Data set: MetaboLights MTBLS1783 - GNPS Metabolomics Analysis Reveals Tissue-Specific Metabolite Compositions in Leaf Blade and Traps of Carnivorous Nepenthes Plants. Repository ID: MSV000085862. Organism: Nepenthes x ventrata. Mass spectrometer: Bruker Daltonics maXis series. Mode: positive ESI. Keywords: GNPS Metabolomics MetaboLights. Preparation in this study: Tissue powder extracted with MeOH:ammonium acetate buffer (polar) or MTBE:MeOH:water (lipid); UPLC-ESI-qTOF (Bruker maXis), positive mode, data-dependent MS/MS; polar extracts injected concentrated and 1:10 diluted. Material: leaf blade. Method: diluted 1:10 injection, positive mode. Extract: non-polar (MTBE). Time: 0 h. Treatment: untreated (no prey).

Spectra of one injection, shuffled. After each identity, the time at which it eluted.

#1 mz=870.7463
[67.0550, 13] C5H7+
[71.0850, 27] C5H11+
[81.0728, 16]
[86.1058, 13]
[105.0669, 26]
[110.1063, 20]
[121.1378, 14]
[135.1155, 32]
[145.1006, 19] C11H13+
[148.1161, 13]
[151.1479, 26] C11H19+
[153.1263, 13]
[175.1479, 19] C13H19+
[177.1601, 14]
[193.1269, 12]
[233.2326, 13]
[239.2372, 30] C16H31O+
[253.1402, 13]
[261.2233, 35]
[262.2218, 19]
[573.4869, 73] C37H65O4+
[574.4971, 47] C37H66O4+•
[575.5009, 86] C37H67O4+
[575.5804, 17]
[576.5028, 13]
[577.5164, 13] C37H69O4+
[597.4847, 100] C39H65O4+
[598.4988, 42]
#2 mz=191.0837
[59.0500, 7] C3H7O+
[71.0602, 91] C3H7N2+
[72.0440, 8] C3H6NO+
[72.0606, 5]
[73.1031, 4]
[78.9844, 82] CH3O2S+
[84.0451, 5] C4H6NO+
[93.0057, 8]
[96.9949, 64]
[97.9949, 8]
[112.0376, 8]
[114.0913, 5] C6H12NO+ (loss of CH3NOS)
[115.0067, 9]
[115.0389, 7]
[116.0054, 10]
[123.0947, 5]
[131.0828, 5]
[145.0501, 6]
[146.0819, 5]
[191.0851, 100] C7H15N2O2S+ (precursor)
#3 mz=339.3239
[47.0445, 10]
[55.0545, 28] C4H7+
[57.0697, 100] C4H9+
[58.0754, 12]
[69.0709, 20]
[71.0845, 15]
[79.0521, 11]
[81.0691, 11] C6H9+
[83.0866, 11]
[87.0819, 10]
[91.0540, 18] C7H7+
[93.0685, 14]
[95.0854, 26] C7H11+
[97.0635, 11]
[97.1008, 21] C7H13+
[109.1010, 21] C8H13+
[111.1168, 26] C8H15+
[121.1002, 20] C9H13+
[125.0973, 25]
[139.1105, 17]
[139.1480, 19] C10H19+
[143.1058, 11] C8H15O2+
[149.1309, 12]
[153.1259, 11]
[185.1553, 10]
[199.1699, 13] C12H23O2+
[248.2444, 11]
[265.2482, 28]
#4 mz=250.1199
[59.0498, 12] C3H7O+
[59.0602, 7] C2H7N2+
[72.0439, 11] C3H6NO+
[78.9847, 42] CH3O2S+
[78.9992, 7]
[85.0739, 7]
[86.0585, 12]
[96.9956, 19] CH5O3S+
[97.9969, 9]
[103.0397, 6] C4H7O3+
[113.0159, 10] C4H5N2S+
[115.0048, 10]
[123.0807, 7] C8H11O+
[146.0652, 19]
[164.0719, 13]
[173.0738, 68] C7H13N2OS+ (loss of C2H7NO2)
[184.9450, 6]
[191.0843, 43] C7H15N2O2S+ (loss of C2H5NO)
[192.0685, 100] C7H14NO3S+ (loss of C2H6N2)
[209.0945, 8] C7H17N2O3S+ (loss of C2H3N)
[217.0681, 8]
#5 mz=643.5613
[133.0961, 5]
[151.0749, 100] C9H11O2+
[175.1121, 4] C12H15O+
[177.0912, 22] C11H13O2+
[191.1060, 46] C12H15O2+
[192.1111, 9]
[205.1249, 10]
[305.2523, 4]
[415.3565, 16] C28H47O2+
#6 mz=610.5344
[57.0339, 8] C3H5O+
[57.0693, 12] C4H9+
[59.0602, 7]
[67.0532, 8] C5H7+
[81.0698, 34] C6H9+
[83.0853, 18] C6H11+
[85.1011, 7] C6H13+
[95.0497, 7] C6H7O+
[95.0841, 13]
[95.1029, 7]
[97.1015, 11] C7H13+
[109.1003, 26] C8H13+
[119.0861, 8] C9H11+
[123.1149, 9]
[245.2276, 10]
[247.7482, 8]
[263.2366, 19] C18H31O+
[267.0004, 10]
[313.2719, 100]
[314.2751, 9]
[315.2812, 9]
[337.2739, 74] C21H37O3+
[338.2741, 25]
[440.2106, 12]
[496.2677, 9]
[575.5056, 28] C37H67O4+ (loss of H2O + NH3)
[576.5108, 11]
[608.4061, 8]
#7 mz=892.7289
[69.0711, 25]
[79.0551, 9] C6H7+
[81.0696, 24] C6H9+
[93.0711, 18]
[95.0842, 10]
[99.0805, 11] C6H11O+
[107.0864, 18] C8H11+
[109.1014, 13] C8H13+
[121.0995, 17]
[135.1168, 21] C10H15+
[146.1038, 16]
[149.1330, 25] C11H17+
[161.1317, 9] C12H17+
[243.2121, 12]
[245.2279, 11]
[259.2012, 11]
[261.2219, 37] C18H29O+
[262.2228, 23]
[263.2372, 17] C18H31O+
[281.1878, 10]
[335.2602, 15] C24H33N+•
[566.9958, 10]
[595.4727, 41] C39H63O4+
[596.4705, 23]
[597.4882, 100] C39H65O4+
[598.4924, 63] C39H66O4+•
[599.4971, 20]
[600.4963, 10]
#8 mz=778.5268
[71.0731, 4]
[81.0689, 5] C6H9+
[86.0957, 10] C5H12N+
[104.1063, 5] C5H14NO+
[124.9981, 5]
[146.9816, 32] C2H5NaO4P+
[184.0739, 100]
[463.2210, 4] C23H37NaO6P+
[595.4685, 11]
[778.5353, 14] C42H78NNaO8P+ (precursor)
#9 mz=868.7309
[57.0694, 13] C4H9+
[91.0544, 10] C7H7+
[95.0845, 59] C7H11+
[107.0840, 30]
[109.0993, 22]
[113.0966, 14] C7H13O+
[119.0846, 21] C9H11+
[119.1056, 12] C6H15O2+
[121.1003, 21] C9H13+
[135.1173, 16] C10H15+
[137.1314, 16] C10H17+
[145.0985, 10]
[151.1099, 12]
[161.1331, 13] C12H17+
[173.1327, 11] C13H17+
[179.1541, 11]
[190.1831, 12]
[195.1748, 10] C13H23O+
[226.9491, 15]
[259.2101, 14]
[261.2183, 36]
[268.9643, 12]
[367.2857, 10] C22H39O4+
[571.4706, 16] C37H63O4+
[573.4865, 100] C37H65O4+
[574.4969, 24] C37H66O4+•
[595.4733, 47] C39H63O4+
[596.4776, 19]

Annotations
1 (870.7463): Level 3: TG 52:5 | C55H96O6 | [M+NH4]+. Eluted at 1250 s.
2 (191.0837): Composition C7H15N2O2S+; not identified further. Another ion of the same compound would help confirm this. Eluted at 1659 s.
3 (339.3239): Composition C22H43O2+; not identified further. (p = 1.00). Eluted at 991 s.
4 (250.1199): Composition C9H20N3O3S+; not identified further. Another ion of the same compound would help confirm this. Eluted at 1662 s.
5 (643.5613): Composition C42H75O4+; not identified further. (p = 0.92). Eluted at 1110 s.
6 (610.5344): diacylglycerol; DG 16:0_18:2; C37H68O5; [M+NH4]+. Double-bond positions are not determined. Eluted at 1065 s.
7 (892.7289): Level 3: TG 54:8 | C57H94O6 | [M+NH4]+. Eluted at 1221 s.
8 (778.5268): Composition C42H78NNaO8P+; not identified further. Eluted at 946 s.
9 (868.7309): Lipid: TG 52:6 (C55H94O6, [M+NH4]+). Sum composition; the individual chains are not resolved. Eluted at 1236 s.
